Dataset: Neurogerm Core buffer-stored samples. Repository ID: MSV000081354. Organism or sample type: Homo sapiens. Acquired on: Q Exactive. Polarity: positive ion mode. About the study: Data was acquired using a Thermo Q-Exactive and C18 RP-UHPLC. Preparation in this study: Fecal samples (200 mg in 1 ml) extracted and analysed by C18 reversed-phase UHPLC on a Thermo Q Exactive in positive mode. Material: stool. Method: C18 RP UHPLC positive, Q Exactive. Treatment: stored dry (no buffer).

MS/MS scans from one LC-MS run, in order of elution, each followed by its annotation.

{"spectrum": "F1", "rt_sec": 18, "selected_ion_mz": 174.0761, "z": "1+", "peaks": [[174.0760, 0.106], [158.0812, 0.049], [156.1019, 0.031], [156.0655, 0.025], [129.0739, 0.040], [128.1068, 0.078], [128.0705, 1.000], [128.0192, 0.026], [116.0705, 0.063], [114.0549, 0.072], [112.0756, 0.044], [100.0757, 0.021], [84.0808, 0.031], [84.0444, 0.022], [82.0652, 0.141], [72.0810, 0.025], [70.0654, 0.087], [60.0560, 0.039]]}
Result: Assigned ions: 128.0705 C6H10NO2+, 82.0652 C5H8N+. Ion C7H12NO4+, likely [M+H]+ of C7H11NO4; structure open. Likely class: Carboxylic acids and derivatives. Estimated probability 0.96.
Chance of each structure for C7H11NO4 [M+H]+: 2,6-Piperidinedicarboxylic acid, O=C(O)C1CCCC(C(=O)O)N1: 0.14 | not listed: 0.86

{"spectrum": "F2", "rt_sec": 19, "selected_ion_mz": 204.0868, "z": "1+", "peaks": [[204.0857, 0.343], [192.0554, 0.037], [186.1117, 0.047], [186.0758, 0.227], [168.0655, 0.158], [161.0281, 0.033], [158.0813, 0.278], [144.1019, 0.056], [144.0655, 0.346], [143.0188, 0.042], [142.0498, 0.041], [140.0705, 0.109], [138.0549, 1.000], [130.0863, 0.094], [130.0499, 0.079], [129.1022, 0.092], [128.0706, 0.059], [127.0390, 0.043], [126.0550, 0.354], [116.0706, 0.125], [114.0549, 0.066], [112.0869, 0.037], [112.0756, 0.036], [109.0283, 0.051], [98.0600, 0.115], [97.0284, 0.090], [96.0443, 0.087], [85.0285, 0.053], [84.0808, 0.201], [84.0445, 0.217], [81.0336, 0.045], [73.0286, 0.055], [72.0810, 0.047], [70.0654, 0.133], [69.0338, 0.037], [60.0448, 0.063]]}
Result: Fragment formulas: 186.0758 C8H12NO4+, 158.0813 C7H12NO3+, 144.0655 C6H10NO3+, 138.0549 C7H8NO2+, 126.0550 C6H8NO2+, 84.0445 C4H6NO+. Composition C8H14NO5+; not identified further. Likely class: Organooxygen compounds. Estimated probability 1.00.

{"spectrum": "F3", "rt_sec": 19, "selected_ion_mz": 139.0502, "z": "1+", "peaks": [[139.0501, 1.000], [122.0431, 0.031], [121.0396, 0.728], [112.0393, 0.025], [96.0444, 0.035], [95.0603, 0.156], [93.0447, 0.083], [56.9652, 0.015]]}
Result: Neutral losses: H2O (water) to 121.0396, CO2 (carbon dioxide) to 95.0603. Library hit: Urocanic acid; C6H6N2O2; [M+H]+; O=C(O)C=Cc1cnc[nH]1.

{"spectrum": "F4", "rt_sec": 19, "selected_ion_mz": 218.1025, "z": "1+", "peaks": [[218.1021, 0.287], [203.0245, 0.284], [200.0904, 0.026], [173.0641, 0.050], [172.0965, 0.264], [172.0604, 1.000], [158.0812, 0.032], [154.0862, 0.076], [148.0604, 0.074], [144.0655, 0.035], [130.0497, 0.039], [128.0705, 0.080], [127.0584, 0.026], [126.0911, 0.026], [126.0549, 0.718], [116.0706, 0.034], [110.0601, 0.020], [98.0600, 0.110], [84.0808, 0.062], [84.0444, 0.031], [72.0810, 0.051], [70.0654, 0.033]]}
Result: Assigned ions: 172.0965 C8H14NO3+, 172.0604 C7H10NO4+, 126.0549 C6H8NO2+. Ion C9H16NO5+, likely [M+H]+ of C9H15NO5; structure open. Likely class: Carboxylic acids and derivatives. Estimated probability 0.93.
Chance of each structure for C9H15NO5 [M+H]+: CCC(C(=O)O)N1CC(O)CC1C(=O)O: 0.16 | CC(O)C(C(=O)O)N1CCCC1C(=O)O (in silico): 0.04 | not listed: 0.80

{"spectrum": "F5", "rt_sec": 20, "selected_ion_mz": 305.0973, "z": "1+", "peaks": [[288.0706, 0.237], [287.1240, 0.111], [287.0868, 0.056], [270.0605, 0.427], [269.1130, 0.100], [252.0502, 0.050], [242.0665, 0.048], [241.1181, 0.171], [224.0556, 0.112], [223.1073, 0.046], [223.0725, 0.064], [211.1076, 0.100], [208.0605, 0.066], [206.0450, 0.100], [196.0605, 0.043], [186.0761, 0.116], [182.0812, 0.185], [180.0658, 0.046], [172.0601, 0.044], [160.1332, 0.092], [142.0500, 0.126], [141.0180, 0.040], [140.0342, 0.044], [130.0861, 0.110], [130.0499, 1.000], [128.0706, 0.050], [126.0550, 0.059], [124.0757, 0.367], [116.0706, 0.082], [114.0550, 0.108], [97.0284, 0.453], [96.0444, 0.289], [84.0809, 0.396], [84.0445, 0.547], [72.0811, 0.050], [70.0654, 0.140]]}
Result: Fragments: 270.0605 C11H12NO7+, 130.0499 C5H8NO3+, 97.0284 C5H5O2+, 84.0445 C4H6NO+. Ion C11H17N2O8+, likely [M+H]+ of C11H16N2O8; structure open. Estimated probability 0.84.

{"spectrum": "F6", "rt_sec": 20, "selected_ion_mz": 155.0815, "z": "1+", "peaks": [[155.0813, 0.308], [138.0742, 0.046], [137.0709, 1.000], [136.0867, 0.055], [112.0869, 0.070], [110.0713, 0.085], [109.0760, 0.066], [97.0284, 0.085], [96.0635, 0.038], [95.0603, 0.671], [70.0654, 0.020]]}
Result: Fragments: 137.0709 C7H9N2O+, 95.0603 C5H7N2+. Ion C7H11N2O2+, likely [M+H]+ of C7H10N2O2; structure open. Estimated probability 0.97.
Chance of each structure for C7H10N2O2 [M+H]+: 3-(1-methylimidazol-4-yl)propanoic acid, Cn1cnc(CCC(=O)O)c1: 0.13 | not listed: 0.87

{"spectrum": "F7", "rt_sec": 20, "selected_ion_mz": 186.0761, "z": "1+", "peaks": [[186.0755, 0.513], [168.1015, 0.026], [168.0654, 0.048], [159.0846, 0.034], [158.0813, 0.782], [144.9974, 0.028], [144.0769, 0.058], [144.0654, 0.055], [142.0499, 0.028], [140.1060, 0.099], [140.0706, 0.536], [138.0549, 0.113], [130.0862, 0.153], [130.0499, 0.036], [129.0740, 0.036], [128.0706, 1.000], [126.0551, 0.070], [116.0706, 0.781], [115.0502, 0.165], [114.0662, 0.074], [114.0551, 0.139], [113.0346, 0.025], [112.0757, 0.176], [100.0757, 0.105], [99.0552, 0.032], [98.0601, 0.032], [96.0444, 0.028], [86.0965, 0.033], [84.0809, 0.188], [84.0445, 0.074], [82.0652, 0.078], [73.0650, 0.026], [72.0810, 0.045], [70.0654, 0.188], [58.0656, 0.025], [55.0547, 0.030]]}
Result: Peaks explained: 158.0813 C7H12NO3+, 140.0706 C7H10NO2+, 128.0706 C6H10NO2+, 116.0706 C5H10NO2+, 84.0809 C5H10N+, 70.0654 C4H8N+. Composition C8H12NO4+; not identified further. Estimated probability 1.00.

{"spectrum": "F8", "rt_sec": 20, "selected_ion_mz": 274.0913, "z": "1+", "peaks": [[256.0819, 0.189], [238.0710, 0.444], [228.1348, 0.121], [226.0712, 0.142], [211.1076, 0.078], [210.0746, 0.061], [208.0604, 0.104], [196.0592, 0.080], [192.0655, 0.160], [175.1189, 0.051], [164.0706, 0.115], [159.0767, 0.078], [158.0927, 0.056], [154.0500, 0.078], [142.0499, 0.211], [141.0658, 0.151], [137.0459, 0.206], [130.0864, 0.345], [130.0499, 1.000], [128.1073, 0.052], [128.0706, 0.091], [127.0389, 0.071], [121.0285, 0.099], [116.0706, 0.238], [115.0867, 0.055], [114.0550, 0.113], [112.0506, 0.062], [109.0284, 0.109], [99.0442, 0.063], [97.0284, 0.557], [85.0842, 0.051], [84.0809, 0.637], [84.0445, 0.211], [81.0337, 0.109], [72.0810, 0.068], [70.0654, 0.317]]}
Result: Fragment formulas: 238.0710 C11H12NO5+, 130.0864 C6H12NO2+, 130.0499 C5H8NO3+, 97.0284 C5H5O2+, 84.0809 C5H10N+, 70.0654 C4H8N+. Composition C11H16NO7+; not identified further. Estimated probability 0.92.

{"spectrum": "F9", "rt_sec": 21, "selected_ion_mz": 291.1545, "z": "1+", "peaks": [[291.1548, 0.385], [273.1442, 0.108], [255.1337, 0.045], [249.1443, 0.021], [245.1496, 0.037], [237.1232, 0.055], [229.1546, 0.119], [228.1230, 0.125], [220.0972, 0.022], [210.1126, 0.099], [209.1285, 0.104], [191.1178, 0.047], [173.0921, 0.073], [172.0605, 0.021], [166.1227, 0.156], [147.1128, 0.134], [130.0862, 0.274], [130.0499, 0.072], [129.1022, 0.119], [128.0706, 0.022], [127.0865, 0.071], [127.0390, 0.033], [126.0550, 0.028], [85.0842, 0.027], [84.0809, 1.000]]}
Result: Peaks explained: 166.1227 C10H16NO+, 147.1128 C6H15N2O2+, 130.0862 C6H12NO2+, 84.0809 C5H10N+. Ion C12H23N2O6+, likely [M+H]+ of C12H22N2O6; structure open. Estimated probability 0.96.
Chance of each structure for C12H22N2O6 [M+H]+: CC(O)(CC(=O)O)CC(=O)NC(CCCCN)C(=O)O: 0.17 | CC(O)(CC(=O)O)CC(=O)NCCCCC(N)C(=O)O (in silico): 0.06 | not listed: 0.77

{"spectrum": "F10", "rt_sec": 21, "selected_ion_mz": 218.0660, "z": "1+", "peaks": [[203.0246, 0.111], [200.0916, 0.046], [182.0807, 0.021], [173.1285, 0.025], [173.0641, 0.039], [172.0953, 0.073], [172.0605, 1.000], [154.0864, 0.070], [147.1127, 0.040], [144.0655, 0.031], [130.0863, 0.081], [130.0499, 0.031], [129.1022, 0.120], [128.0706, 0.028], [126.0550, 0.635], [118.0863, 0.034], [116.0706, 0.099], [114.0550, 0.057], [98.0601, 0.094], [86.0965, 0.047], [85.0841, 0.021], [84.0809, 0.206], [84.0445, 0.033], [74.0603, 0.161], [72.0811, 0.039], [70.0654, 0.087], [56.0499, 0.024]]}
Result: Main product ions: 172.0605 C7H10NO4+, 126.0550 C6H8NO2+. Ion C8H12NO6+, likely [M+H]+ of C8H11NO6; structure open. Estimated probability 0.97.

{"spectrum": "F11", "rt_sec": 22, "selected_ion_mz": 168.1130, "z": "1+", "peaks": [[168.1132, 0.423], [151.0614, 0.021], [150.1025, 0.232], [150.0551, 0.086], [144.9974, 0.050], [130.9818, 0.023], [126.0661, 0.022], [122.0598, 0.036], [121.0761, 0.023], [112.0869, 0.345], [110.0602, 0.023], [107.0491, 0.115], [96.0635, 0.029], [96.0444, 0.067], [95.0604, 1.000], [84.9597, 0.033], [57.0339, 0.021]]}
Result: Peaks explained: 150.1025 C8H12N3+, 112.0869 C5H10N3+, 107.0491 C7H7O+, 95.0604 C5H7N2+. Ion C8H14N3O+, likely [M+H]+ of C8H13N3O; structure open. Estimated probability 0.97.
Chance of each structure for C8H13N3O [M+H]+: N-[2-(1H-imidazol-5-yl)ethyl]propanamide, CCC(=O)NCCc1cnc[nH]1 (in silico): 0.17 | not listed: 0.83

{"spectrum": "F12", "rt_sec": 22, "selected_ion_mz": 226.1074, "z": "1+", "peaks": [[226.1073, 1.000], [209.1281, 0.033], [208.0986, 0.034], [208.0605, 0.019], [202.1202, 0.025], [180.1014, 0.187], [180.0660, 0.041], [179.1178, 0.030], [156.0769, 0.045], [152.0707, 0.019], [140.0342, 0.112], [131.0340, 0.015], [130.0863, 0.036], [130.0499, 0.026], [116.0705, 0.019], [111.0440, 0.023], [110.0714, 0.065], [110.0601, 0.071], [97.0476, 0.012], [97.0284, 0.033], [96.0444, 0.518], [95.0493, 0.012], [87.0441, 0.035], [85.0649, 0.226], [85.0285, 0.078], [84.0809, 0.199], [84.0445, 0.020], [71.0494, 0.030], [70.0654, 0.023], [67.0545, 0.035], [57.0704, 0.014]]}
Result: Peaks explained: 180.1014 C10H14NO2+, 140.0342 C6H6NO3+, 96.0444 C5H6NO+, 85.0649 C5H9O+, 85.0285 C4H5O2+, 84.0809 C5H10N+. Composition C11H16NO4+; not identified further. Estimated probability 0.99.
Chance of each structure for C11H15NO4 [M+H]+: O=C(O)C1CCCN1Cc1ccc(CO)o1: 0.11 | not listed: 0.89

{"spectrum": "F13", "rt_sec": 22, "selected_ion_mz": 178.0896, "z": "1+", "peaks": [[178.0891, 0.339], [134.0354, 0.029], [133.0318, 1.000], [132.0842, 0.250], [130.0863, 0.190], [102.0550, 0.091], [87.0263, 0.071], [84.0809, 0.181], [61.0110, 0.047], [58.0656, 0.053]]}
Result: Peaks explained: 133.0318 C5H9O2S+, 132.0842 C6H14NS+. Ion C7H16NO2S+, likely [M+H]+ of C7H15NO2S; structure open. Estimated probability 1.00.
Chance of each structure for C7H15NO2S [M+H]+: 2-(dimethylamino)-4-methylsulfanylbutanoic acid, CSCCC(C(=O)O)N(C)C: 0.35 | 2-(ethylamino)-4-methylsulfanylbutanoic acid, CCNC(CCSC)C(=O)O: 0.06 | not listed: 0.59

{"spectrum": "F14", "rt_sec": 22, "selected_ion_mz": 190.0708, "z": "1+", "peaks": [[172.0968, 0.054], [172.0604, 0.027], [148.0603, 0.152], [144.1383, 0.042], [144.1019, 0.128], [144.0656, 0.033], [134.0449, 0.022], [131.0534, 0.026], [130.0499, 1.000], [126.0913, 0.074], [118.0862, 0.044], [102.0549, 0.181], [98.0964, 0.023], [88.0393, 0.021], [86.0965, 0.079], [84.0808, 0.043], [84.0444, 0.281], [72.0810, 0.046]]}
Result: Main product ions: 148.0603 C5H10NO4+, 130.0499 C5H8NO3+, 102.0549 C4H8NO2+, 84.0444 C4H6NO+. Neutral formula C7H11NO5 ([M+H]+); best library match N-acetyl-dl-glutamic acid, SMILES CC(=O)NC(CCC(=O)O)C(=O)O.

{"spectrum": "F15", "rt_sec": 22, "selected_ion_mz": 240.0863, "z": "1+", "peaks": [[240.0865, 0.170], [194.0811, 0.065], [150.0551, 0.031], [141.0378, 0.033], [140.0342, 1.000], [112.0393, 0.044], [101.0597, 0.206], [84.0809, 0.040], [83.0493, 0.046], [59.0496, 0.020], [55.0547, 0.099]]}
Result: Peaks explained: 140.0342 C6H6NO3+, 101.0597 C5H9O2+, 55.0547 C4H7+. Ion C11H14NO5+, likely [M+H]+ of C11H13NO5; structure open. Estimated probability 0.94.

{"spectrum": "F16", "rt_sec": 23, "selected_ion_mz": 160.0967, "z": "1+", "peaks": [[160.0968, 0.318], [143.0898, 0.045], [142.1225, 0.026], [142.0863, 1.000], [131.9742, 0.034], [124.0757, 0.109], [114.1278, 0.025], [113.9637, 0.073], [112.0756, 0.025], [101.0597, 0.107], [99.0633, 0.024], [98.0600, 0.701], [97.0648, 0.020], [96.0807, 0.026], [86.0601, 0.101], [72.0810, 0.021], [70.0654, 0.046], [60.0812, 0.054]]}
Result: Fragments: 142.0863 C7H12NO2+, 98.0600 C5H8NO+. Composition C7H14NO3+; not identified further. Likely class: Pyrrolidines. Estimated probability 1.00.

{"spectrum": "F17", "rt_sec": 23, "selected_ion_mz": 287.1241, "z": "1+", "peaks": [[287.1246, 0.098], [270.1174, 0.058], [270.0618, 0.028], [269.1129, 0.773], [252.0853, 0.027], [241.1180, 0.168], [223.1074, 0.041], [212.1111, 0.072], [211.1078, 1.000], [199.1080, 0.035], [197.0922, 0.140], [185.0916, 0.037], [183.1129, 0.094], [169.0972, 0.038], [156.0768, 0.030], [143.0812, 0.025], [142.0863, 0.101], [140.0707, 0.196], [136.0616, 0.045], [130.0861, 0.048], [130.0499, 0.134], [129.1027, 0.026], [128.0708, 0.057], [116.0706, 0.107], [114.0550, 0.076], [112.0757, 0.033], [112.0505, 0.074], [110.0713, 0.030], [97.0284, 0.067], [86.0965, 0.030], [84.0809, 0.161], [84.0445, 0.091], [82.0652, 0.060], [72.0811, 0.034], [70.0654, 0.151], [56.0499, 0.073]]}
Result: Main product ions: 269.1129 C12H17N2O5+, 241.1180 C11H17N2O4+, 211.1078 C10H15N2O3+, 140.0707 C7H10NO2+. Ion C12H19N2O6+, likely [M+H]+ of C12H18N2O6; structure open. Estimated probability 0.79.

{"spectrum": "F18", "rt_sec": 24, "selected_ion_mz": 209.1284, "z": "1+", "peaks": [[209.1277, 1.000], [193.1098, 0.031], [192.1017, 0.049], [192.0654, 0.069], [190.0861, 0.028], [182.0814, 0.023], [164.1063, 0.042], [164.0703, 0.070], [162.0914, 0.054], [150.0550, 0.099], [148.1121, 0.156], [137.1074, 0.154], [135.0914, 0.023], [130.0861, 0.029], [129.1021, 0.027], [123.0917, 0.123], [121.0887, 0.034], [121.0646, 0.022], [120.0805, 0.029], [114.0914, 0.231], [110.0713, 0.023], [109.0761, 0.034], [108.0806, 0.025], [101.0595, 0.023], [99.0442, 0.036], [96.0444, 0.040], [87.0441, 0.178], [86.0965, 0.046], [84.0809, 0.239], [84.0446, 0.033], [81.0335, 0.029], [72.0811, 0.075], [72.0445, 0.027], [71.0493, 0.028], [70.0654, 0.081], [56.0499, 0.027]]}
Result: Peaks explained: 114.0914 C6H12NO+, 84.0809 C5H10N+. Ion formula probably C11H17N2O2+. Estimated probability 0.83.
